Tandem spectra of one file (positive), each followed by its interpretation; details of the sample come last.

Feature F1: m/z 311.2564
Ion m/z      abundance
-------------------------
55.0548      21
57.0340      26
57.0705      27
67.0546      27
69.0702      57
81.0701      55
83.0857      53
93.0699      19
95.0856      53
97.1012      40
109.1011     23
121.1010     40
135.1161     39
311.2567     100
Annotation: Ion formula C19H35O3+; adduct and structure open. Likely class: Glycerolipids. Possibly formed in the source. Eluted at 1556 s.
Assigned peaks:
55.0548 C4H7+
57.0340 C3H5O+
57.0705 C4H9+
67.0546 C5H7+
69.0702 C5H9+
81.0701 C6H9+
83.0857 C6H11+
93.0699 C7H9+
95.0856 C7H11+
97.1012 C7H13+
109.1011 C8H13+
121.1010 C9H13+
135.1161 C10H15+
311.2567 C19H35O3+ precursor

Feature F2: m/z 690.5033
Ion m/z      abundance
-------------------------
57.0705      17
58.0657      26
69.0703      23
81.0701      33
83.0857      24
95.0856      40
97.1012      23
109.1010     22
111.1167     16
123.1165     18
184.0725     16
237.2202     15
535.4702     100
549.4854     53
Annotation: Ion formula C37H73NO8P+; adduct and structure open. Eluted at 1556 s.
Assigned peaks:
57.0705 C4H9+
58.0657 C3H8N+
69.0703 C5H9+
81.0701 C6H9+
83.0857 C6H11+
95.0856 C7H11+
97.1012 C7H13+
109.1010 C8H13+
111.1167 C8H15+
123.1165 C9H15+
184.0725 C5H15NO4P+
237.2202 C16H29O+
535.4702 C34H63O4+
549.4854 C35H65O4+

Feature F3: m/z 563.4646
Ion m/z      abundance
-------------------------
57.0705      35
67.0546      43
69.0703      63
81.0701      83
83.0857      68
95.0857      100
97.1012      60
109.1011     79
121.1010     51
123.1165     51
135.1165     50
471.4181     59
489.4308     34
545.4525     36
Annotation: Tentative composition C35H63O5+. Eluted at 1559 s.
Assigned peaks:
57.0705 C4H9+
67.0546 C5H7+
69.0703 C5H9+
81.0701 C6H9+
83.0857 C6H11+
95.0857 C7H11+
97.1012 C7H13+
109.1011 C8H13+
121.1010 C9H13+
123.1165 C9H15+
135.1165 C10H15+
471.4181 C32H55O2+ (C3H8O3 lost)
489.4308 C32H57O3+ (C3H6O2 lost)

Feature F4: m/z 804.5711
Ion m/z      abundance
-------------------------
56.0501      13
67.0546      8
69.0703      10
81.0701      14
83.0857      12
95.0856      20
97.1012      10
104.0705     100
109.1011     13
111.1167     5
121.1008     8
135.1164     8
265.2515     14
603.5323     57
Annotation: Ion C43H83NO10P+, likely [M+H]+ of C43H82NO10P; structure open. Eluted at 1560 s.
Assigned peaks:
56.0501 C3H6N+
67.0546 C5H7+
69.0703 C5H9+
81.0701 C6H9+
83.0857 C6H11+
95.0856 C7H11+
97.1012 C7H13+
104.0705 C4H10NO2+
109.1011 C8H13+
111.1167 C8H15+
121.1008 C9H13+
135.1164 C10H15+
265.2515 C18H33O+
603.5323 C39H71O4+
Possible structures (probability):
CCCCCCCCC=CCCCCCCCC(=O)OCC(COP(=O)(O)OCC(N)(CO)CO)OC(=O)CCCCCCCC=CCCCCCCCC as [M+H]+: 0.30
CCCCCCCCC=CCCCCCCCC(=O)OCC(COP(=O)(O)OCC(C)C(=O)O)OC(=O)CCCCCCCC=CCCCCCCCC as [M+NH4]+: 0.05
not listed: 0.65

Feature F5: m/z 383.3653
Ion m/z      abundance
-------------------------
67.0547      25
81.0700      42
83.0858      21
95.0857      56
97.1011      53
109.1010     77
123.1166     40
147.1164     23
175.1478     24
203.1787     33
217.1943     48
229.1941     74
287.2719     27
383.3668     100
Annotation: Ion formula C28H47+; adduct and structure open. Eluted at 1561 s.
Assigned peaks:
67.0547 C5H7+
81.0700 C6H9+
83.0858 C6H11+
95.0857 C7H11+
97.1011 C7H13+
109.1010 C8H13+
123.1166 C9H15+
147.1164 C11H15+
175.1478 C13H19+
203.1787 C15H23+
217.1943 C16H25+
229.1941 C17H25+
287.2719 C21H35+ (C7H12 lost)
383.3668 C28H47+ precursor

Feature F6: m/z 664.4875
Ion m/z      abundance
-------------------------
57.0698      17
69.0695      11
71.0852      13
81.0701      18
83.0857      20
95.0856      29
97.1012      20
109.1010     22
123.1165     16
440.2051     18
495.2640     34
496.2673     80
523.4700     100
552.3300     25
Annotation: Fragments are those of a phosphatidylethanolamine. Mass fits PE 30:0, C35H70NO8P, as [M+H]+. Only the total of carbons and double bonds is known. Eluted at 1561 s.
Assigned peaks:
57.0698 C4H9+
69.0695 C5H9+
71.0852 C5H11+
81.0701 C6H9+
83.0857 C6H11+
95.0856 C7H11+
97.1012 C7H13+
109.1010 C8H13+
123.1165 C9H15+
523.4700 C33H63O4+

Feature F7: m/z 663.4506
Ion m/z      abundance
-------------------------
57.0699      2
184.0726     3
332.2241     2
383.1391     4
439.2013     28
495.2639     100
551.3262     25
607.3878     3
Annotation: Tris(2,4-di-tert-butylphenyl)phosphate, C42H63O4P, [M+H]+, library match (level 2). SMILES CC(C)(C)c1ccc(OP(=O)(Oc2ccc(C(C)(C)C)cc2C(C)(C)C)Oc2ccc(C(C)(C)C)cc2C(C)(C)C)c(C(C)(C)C)c1. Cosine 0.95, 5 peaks. Eluted at 1561 s.
Assigned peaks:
383.1391 C22H24O4P+
439.2013 C26H32O4P+
495.2639 C30H40O4P+
551.3262 C34H48O4P+
607.3878 C38H56O4P+ (C4H8 lost)

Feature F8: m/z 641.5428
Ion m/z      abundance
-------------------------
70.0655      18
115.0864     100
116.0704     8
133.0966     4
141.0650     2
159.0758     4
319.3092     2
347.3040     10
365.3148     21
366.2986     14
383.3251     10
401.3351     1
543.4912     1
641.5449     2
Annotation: Ion C37H73N2O6+, likely [M+H]+ of C37H72N2O6; structure open. Likely class: Carboxylic acids and derivatives. Eluted at 1563 s.
Assigned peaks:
70.0655 C4H8N+
115.0864 C5H11N2O+
116.0704 C5H10NO2+
159.0758 C6H11N2O3+
347.3040 C22H39N2O+
365.3148 C22H41N2O2+
366.2986 C22H40NO3+
383.3251 C22H43N2O3+
641.5449 C37H73N2O6+ precursor
Possible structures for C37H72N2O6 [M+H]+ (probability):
CC(C)CCCCCCCCCCCC(CC(=O)NC(CCCN)C(=O)O)OC(=O)CC(O)CCCCCCCCCC(C)C (in silico): 0.12
CC(C)CCCCCCCCCCCC(O)CC(=O)NC(CCCN)C(=O)OC(CCCCCCCCCC(C)C)CC(=O)O (in silico): 0.04
not listed: 0.84

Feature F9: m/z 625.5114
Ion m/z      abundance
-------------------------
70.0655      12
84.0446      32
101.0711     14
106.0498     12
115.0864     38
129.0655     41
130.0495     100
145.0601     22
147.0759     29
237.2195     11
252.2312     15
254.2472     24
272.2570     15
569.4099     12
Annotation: Ion C36H69N2O6+, likely [M+H]+ of C36H68N2O6; structure open. Eluted at 1563 s.
Assigned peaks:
70.0655 C4H8N+
84.0446 C4H6NO+
101.0711 C4H9N2O+
106.0498 C3H8NO3+
115.0864 C5H11N2O+
129.0655 C5H9N2O2+
130.0495 C5H8NO3+
145.0601 C5H9N2O3+
147.0759 C5H11N2O3+
252.2312 C16H30NO+
254.2472 C16H32NO+
272.2570 C16H34NO2+
Possible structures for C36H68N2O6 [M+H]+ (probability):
CC(C)CCCCCCCCCCCC(=O)OC(CCCCCCCCCCC(C)C)CC(=O)NC(CCC(N)=O)C(=O)O (in silico): 0.11
CCCCCCCCCCCCCC(CC(=O)NC(CCC(N)=O)C(=O)O)OC(=O)CCCCCCCCCCCC(C)C (in silico): 0.04
not listed: 0.85

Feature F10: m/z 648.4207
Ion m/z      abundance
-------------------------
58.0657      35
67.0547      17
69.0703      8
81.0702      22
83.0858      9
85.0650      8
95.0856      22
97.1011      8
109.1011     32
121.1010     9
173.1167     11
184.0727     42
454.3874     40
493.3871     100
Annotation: Ion C33H63NO9P+, likely [M+H]+ of C33H62NO9P; structure open. Eluted at 1563 s.
Assigned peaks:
58.0657 C3H8N+
67.0547 C5H7+
69.0703 C5H9+
81.0702 C6H9+
83.0858 C6H11+
85.0650 C5H9O+
95.0856 C7H11+
97.1011 C7H13+
109.1011 C8H13+
121.1010 C9H13+
173.1167 C9H17O3+
184.0727 C5H15NO4P+
454.3874 C27H52NO4+
493.3871 C30H53O5+
Possible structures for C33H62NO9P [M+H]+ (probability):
CCCCCCCCC=CCCCCCCCC(=O)OCC(COP(=O)(O)OCCNC)OC(=O)CCCCCCCC=O (in silico): 0.15
not listed: 0.85

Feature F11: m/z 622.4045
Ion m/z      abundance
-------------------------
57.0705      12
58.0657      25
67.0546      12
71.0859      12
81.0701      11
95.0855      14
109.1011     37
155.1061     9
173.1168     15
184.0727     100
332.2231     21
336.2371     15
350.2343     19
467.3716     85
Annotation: Ion formula C31H61NO9P+; adduct and structure open. Eluted at 1565 s.
Assigned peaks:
57.0705 C4H9+
58.0657 C3H8N+
67.0546 C5H7+
71.0859 C5H11+
81.0701 C6H9+
95.0855 C7H11+
109.1011 C8H13+
155.1061 C9H15O2+
173.1168 C9H17O3+
184.0727 C5H15NO4P+
336.2371 C16H34NO6+
467.3716 C28H51O5+

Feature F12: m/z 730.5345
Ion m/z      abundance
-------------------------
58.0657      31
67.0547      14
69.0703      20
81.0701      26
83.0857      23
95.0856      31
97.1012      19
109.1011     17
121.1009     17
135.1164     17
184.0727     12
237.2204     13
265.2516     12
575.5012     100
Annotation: Ion C40H77NO8P+, likely [M+H]+ of C40H76NO8P; structure open. Eluted at 1565 s.
Assigned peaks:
58.0657 C3H8N+
67.0547 C5H7+
69.0703 C5H9+
81.0701 C6H9+
83.0857 C6H11+
95.0856 C7H11+
97.1012 C7H13+
109.1011 C8H13+
121.1009 C9H13+
135.1164 C10H15+
184.0727 C5H15NO4P+
237.2204 C16H29O+
265.2516 C18H33O+
575.5012 C37H67O4+
Possible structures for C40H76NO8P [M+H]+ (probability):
PE-NMe(18:1(11Z)/16:1(9Z)), CCCCCCC=CCCCCCCCCCC(=O)OCC(COP(=O)(O)OCCNC)OC(=O)CCCCCCCC=CCCCCCC: 0.17
PE-NMe(16:1(9Z)/18:1(9Z)), CCCCCCC=CCCCCCCCC(=O)OCC(COP(=O)(O)OCCNC)OC(=O)CCCCCCCC=CCCCCCCCC: 0.15
not listed: 0.68

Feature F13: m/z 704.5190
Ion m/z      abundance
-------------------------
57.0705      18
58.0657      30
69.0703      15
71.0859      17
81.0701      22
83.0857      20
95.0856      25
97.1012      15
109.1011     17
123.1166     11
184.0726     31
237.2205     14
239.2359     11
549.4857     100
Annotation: Ion C38H75NO8P+, likely [M+H]+ of C38H74NO8P; structure open. Eluted at 1565 s.
Assigned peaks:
57.0705 C4H9+
58.0657 C3H8N+
69.0703 C5H9+
71.0859 C5H11+
81.0701 C6H9+
83.0857 C6H11+
95.0856 C7H11+
97.1012 C7H13+
109.1011 C8H13+
123.1166 C9H15+
184.0726 C5H15NO4P+
237.2205 C16H29O+
239.2359 C16H31O+
549.4857 C35H65O4+
Possible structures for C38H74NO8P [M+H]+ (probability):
CCCCCCC=CCCCCCCCC(=O)OC(COC(=O)CCCCCCCCCCCCCCC)COP(=O)(O)OCCNC: 0.45
CCCCC=CCCCCCCCC(=O)OC(COC(=O)CCCCCCCCCCCCCCCCC)COP(=O)(O)OCCNC: 0.03
not listed: 0.52

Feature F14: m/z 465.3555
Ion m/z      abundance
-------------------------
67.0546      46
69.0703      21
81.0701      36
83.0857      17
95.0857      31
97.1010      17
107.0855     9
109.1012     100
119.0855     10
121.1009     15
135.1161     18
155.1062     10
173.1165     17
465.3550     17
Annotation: Tentative composition C28H49O5+. Possibly formed in the source. Eluted at 1566 s.
Assigned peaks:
67.0546 C5H7+
69.0703 C5H9+
81.0701 C6H9+
83.0857 C6H11+
95.0857 C7H11+
97.1010 C7H13+
107.0855 C8H11+
109.1012 C8H13+
119.0855 C9H11+
121.1009 C9H13+
135.1161 C10H15+
155.1062 C9H15O2+
173.1165 C9H17O3+
465.3550 C28H49O5+ precursor

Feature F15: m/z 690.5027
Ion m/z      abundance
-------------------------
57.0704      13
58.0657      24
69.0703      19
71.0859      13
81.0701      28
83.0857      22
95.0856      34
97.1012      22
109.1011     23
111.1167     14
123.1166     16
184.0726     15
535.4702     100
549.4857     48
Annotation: Ion formula C37H73NO8P+; adduct and structure open. Eluted at 1567 s.
Assigned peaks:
57.0704 C4H9+
58.0657 C3H8N+
69.0703 C5H9+
71.0859 C5H11+
81.0701 C6H9+
83.0857 C6H11+
95.0856 C7H11+
97.1012 C7H13+
109.1011 C8H13+
111.1167 C8H15+
123.1166 C9H15+
184.0726 C5H15NO4P+
535.4702 C34H63O4+
549.4857 C35H65O4+

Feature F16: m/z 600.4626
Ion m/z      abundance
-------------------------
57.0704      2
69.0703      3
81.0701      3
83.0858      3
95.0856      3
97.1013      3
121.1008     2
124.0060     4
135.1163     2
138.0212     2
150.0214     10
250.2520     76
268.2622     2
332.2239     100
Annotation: Ion formula C34H66NO5S+; adduct and structure open. Eluted at 1567 s.
Assigned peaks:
124.0060 C2H6NO3S+
150.0214 C4H8NO3S+
250.2520 C17H32N+
332.2239 C17H34NO3S+
Possible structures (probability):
Flavocristamide A, CC(C)CCCCCCCCCC=CC(O)C(CS(=O)(=O)O)NC(=O)CC(O)CCCCCCCCCCCC(C)C as [M+H-H2O]+: 0.19
CCCCCCCC=CCCCCCCCC(=O)NC(CS(=O)(=O)O)C(O)C=CCCCCCCCCCCCC as [M+H]+: 0.05
not listed: 0.76

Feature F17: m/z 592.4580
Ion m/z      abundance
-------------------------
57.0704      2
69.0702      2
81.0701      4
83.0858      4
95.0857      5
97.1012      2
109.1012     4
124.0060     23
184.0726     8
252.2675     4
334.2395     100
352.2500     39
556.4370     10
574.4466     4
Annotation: Ion C32H66NO6S+, likely [M+H]+ of C32H65NO6S; structure open. Likely class: Fatty Acyls. Eluted at 1567 s.
Assigned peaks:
95.0857 C7H11+
109.1012 C8H13+
124.0060 C2H6NO3S+
252.2675 C17H34N+
334.2395 C17H36NO3S+
352.2500 C17H38NO4S+
556.4370 C32H62NO4S+ (2 H2O lost)
Possible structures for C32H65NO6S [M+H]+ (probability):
CC(C)CCCCCCCCCCCC(O)C(CS(=O)(=O)O)NC(=O)C(O)CCCCCCCCCCC(C)C: 0.23
CCCCCCCCCCCCCCC(O)C(CS(=O)(=O)O)NC(=O)C(O)CCCCCCCCCCCCC: 0.03
not listed: 0.74

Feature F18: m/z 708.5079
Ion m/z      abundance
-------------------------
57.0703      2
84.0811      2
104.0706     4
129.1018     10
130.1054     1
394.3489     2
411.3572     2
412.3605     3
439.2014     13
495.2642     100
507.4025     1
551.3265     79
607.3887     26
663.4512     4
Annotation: Unassigned. Eluted at 1568 s.

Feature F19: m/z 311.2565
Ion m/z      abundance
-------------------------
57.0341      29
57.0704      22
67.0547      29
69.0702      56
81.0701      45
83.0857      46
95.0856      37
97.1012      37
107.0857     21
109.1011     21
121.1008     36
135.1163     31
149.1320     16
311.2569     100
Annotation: Ion formula C19H35O3+; adduct and structure open. Possibly formed in the source. Eluted at 1568 s.
Assigned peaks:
57.0341 C3H5O+
57.0704 C4H9+
67.0547 C5H7+
69.0702 C5H9+
81.0701 C6H9+
83.0857 C6H11+
95.0856 C7H11+
97.1012 C7H13+
107.0857 C8H11+
109.1011 C8H13+
121.1008 C9H13+
135.1163 C10H15+
149.1320 C11H17+
311.2569 C19H35O3+ precursor

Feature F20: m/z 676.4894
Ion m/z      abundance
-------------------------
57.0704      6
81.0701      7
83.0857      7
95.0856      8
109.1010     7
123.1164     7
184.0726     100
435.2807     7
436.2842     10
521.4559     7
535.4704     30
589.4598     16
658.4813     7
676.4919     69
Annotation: Ion formula C36H71NO8P+; adduct and structure open. Likely class: Glycerophospholipids. Eluted at 1569 s.
Assigned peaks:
57.0704 C4H9+
81.0701 C6H9+
83.0857 C6H11+
95.0856 C7H11+
109.1010 C8H13+
123.1164 C9H15+
184.0726 C5H15NO4P+
521.4559 C33H61O4+
535.4704 C34H63O4+
589.4598 C33H66O6P+ (C3H5NO2 lost)
658.4813 C36H69NO7P+ (H2O lost)
676.4919 C36H71NO8P+ precursor

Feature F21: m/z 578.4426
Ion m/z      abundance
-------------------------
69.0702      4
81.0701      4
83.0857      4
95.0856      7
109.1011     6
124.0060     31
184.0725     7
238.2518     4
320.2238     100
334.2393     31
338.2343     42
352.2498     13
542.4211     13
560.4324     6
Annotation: Ion C31H64NO6S+, likely [M+H]+ of C31H63NO6S; structure open. Eluted at 1570 s.
Assigned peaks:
81.0701 C6H9+
83.0857 C6H11+
95.0856 C7H11+
109.1011 C8H13+
124.0060 C2H6NO3S+
238.2518 C16H32N+
320.2238 C16H34NO3S+
334.2393 C17H36NO3S+
338.2343 C16H36NO4S+
352.2498 C17H38NO4S+
542.4211 C31H60NO4S+ (2 H2O lost)
560.4324 C31H62NO5S+ (H2O lost)
Possible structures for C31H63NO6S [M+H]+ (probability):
CCCCCCCCCCCCCC(O)C(=O)NC(CS(=O)(=O)O)C(O)CCCCCCCCCCCCC: 0.12
CC(C)CCCCCCCCCCC(O)C(=O)NC(CS(=O)(=O)O)C(O)CCCCCCCCCCC(C)C (in silico): 0.08
not listed: 0.80

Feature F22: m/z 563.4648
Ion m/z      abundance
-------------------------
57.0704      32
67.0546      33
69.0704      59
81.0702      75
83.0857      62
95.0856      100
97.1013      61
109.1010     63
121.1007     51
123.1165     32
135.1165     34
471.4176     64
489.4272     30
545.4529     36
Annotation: Tentative composition C35H63O5+. Eluted at 1570 s.
Assigned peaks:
57.0704 C4H9+
67.0546 C5H7+
69.0704 C5H9+
81.0702 C6H9+
83.0857 C6H11+
95.0856 C7H11+
97.1013 C7H13+
109.1010 C8H13+
121.1007 C9H13+
123.1165 C9H15+
135.1165 C10H15+
471.4176 C32H55O2+ (C3H8O3 lost)

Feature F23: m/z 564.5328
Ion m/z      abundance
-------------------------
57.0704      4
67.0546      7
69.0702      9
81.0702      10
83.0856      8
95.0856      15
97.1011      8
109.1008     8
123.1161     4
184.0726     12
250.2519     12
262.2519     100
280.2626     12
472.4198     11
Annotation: Ion C36H70NO3+, likely [M+H]+ of C36H69NO3; structure open. Eluted at 1570 s.
Assigned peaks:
57.0704 C4H9+
67.0546 C5H7+
69.0702 C5H9+
81.0702 C6H9+
83.0856 C6H11+
95.0856 C7H11+
97.1011 C7H13+
109.1008 C8H13+
250.2519 C17H32N+
262.2519 C18H32N+
280.2626 C18H34NO+

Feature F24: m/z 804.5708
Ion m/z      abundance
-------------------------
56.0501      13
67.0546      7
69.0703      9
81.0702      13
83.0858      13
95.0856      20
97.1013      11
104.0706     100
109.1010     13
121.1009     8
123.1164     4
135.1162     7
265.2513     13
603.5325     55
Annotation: Ion C43H83NO10P+, likely [M+H]+ of C43H82NO10P; structure open. Eluted at 1570 s.
Assigned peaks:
56.0501 C3H6N+
67.0546 C5H7+
69.0703 C5H9+
81.0702 C6H9+
83.0858 C6H11+
95.0856 C7H11+
97.1013 C7H13+
104.0706 C4H10NO2+
109.1010 C8H13+
121.1009 C9H13+
123.1164 C9H15+
135.1162 C10H15+
265.2513 C18H33O+
603.5325 C39H71O4+
Possible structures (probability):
CCCCCCCCC=CCCCCCCCC(=O)OCC(COP(=O)(O)OCC(N)(CO)CO)OC(=O)CCCCCCCC=CCCCCCCCC as [M+H]+: 0.30
CCCCCCCCC=CCCCCCCCC(=O)OCC(COP(=O)(O)OCC(C)C(=O)O)OC(=O)CCCCCCCC=CCCCCCCCC as [M+NH4]+: 0.05
not listed: 0.65

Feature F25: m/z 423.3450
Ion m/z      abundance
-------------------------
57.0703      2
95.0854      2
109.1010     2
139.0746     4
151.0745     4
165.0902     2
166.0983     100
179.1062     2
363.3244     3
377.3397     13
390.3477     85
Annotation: Tentative composition C26H47O4+. Eluted at 1570 s.
Assigned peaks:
139.0746 C8H11O2+
166.0983 C10H14O2+•
377.3397 C25H45O2+ (CH2O2 lost)

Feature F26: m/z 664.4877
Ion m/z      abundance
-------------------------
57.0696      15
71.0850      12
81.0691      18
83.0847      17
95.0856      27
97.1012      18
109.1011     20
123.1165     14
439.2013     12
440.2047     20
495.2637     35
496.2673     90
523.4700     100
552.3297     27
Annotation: [M+H]+ of PE 30:0, C35H70NO8P (rule-based lipid annotation). Sum composition; the individual chains are not resolved. Eluted at 1572 s.
Assigned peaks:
57.0696 C4H9+
71.0850 C5H11+
81.0691 C6H9+
83.0847 C6H11+
95.0856 C7H11+
97.1012 C7H13+
109.1011 C8H13+
123.1165 C9H15+
523.4700 C33H63O4+

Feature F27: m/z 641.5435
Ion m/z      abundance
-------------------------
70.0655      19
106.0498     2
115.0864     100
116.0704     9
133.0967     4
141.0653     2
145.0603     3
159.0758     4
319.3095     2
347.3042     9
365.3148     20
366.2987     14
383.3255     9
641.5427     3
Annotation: Ion C37H73N2O6+, likely [M+H]+ of C37H72N2O6; structure open. Likely class: Carboxylic acids and derivatives. Eluted at 1573 s.
Assigned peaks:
70.0655 C4H8N+
115.0864 C5H11N2O+
116.0704 C5H10NO2+
133.0967 C5H13N2O2+
347.3042 C22H39N2O+
365.3148 C22H41N2O2+
366.2987 C22H40NO3+
383.3255 C22H43N2O3+
641.5427 C37H73N2O6+ precursor
Possible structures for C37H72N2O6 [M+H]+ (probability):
CC(C)CCCCCCCCCCCC(CC(=O)NC(CCCN)C(=O)O)OC(=O)CC(O)CCCCCCCCCC(C)C (in silico): 0.12
CC(C)CCCCCCCCCCCC(O)CC(=O)NC(CCCN)C(=O)OC(CCCCCCCCCC(C)C)CC(=O)O (in silico): 0.04
not listed: 0.84

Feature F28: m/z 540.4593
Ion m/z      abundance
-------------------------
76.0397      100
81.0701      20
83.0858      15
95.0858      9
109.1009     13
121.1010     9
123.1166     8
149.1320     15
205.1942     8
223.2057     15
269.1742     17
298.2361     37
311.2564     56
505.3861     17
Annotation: Ion formula C32H62NO5+; adduct and structure open. Eluted at 1573 s.
Assigned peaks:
76.0397 C2H6NO2+
81.0701 C6H9+
83.0858 C6H11+
95.0858 C7H11+
109.1009 C8H13+
121.1010 C9H13+
123.1166 C9H15+
149.1320 C11H17+
205.1942 C15H25+
223.2057 C15H27O+
269.1742 C15H25O4+
298.2361 C17H32NO3+
311.2564 C19H35O3+

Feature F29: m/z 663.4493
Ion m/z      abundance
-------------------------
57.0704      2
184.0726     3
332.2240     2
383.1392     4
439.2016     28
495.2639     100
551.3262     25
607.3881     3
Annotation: Tris(2,4-di-tert-butylphenyl)phosphate, C42H63O4P, [M+H]+, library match (level 2). SMILES CC(C)(C)c1ccc(OP(=O)(Oc2ccc(C(C)(C)C)cc2C(C)(C)C)Oc2ccc(C(C)(C)C)cc2C(C)(C)C)c(C(C)(C)C)c1. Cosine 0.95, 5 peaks. Eluted at 1573 s.
Assigned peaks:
383.1392 C22H24O4P+
439.2016 C26H32O4P+
495.2639 C30H40O4P+
551.3262 C34H48O4P+
607.3881 C38H56O4P+ (C4H8 lost)

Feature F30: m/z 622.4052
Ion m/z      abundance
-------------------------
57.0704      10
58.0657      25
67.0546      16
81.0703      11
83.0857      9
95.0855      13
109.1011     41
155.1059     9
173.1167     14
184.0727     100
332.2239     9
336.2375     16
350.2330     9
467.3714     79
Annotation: Ion formula C31H61NO9P+; adduct and structure open. Eluted at 1575 s.
Assigned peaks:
57.0704 C4H9+
58.0657 C3H8N+
67.0546 C5H7+
81.0703 C6H9+
83.0857 C6H11+
95.0855 C7H11+
109.1011 C8H13+
155.1059 C9H15O2+
173.1167 C9H17O3+
184.0727 C5H15NO4P+
336.2375 C16H34NO6+
467.3714 C28H51O5+

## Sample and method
Source: Planococcus maritimus
Instrument: Q Exactive Plus
Preparation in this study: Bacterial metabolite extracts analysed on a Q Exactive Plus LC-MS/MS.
Setting: Wadden Sea isolate
Material: bacterial metabolite extract
Project: microbeMASST submission MPI Bremen
Keywords: Bacteria, Metabolite extract
MassIVE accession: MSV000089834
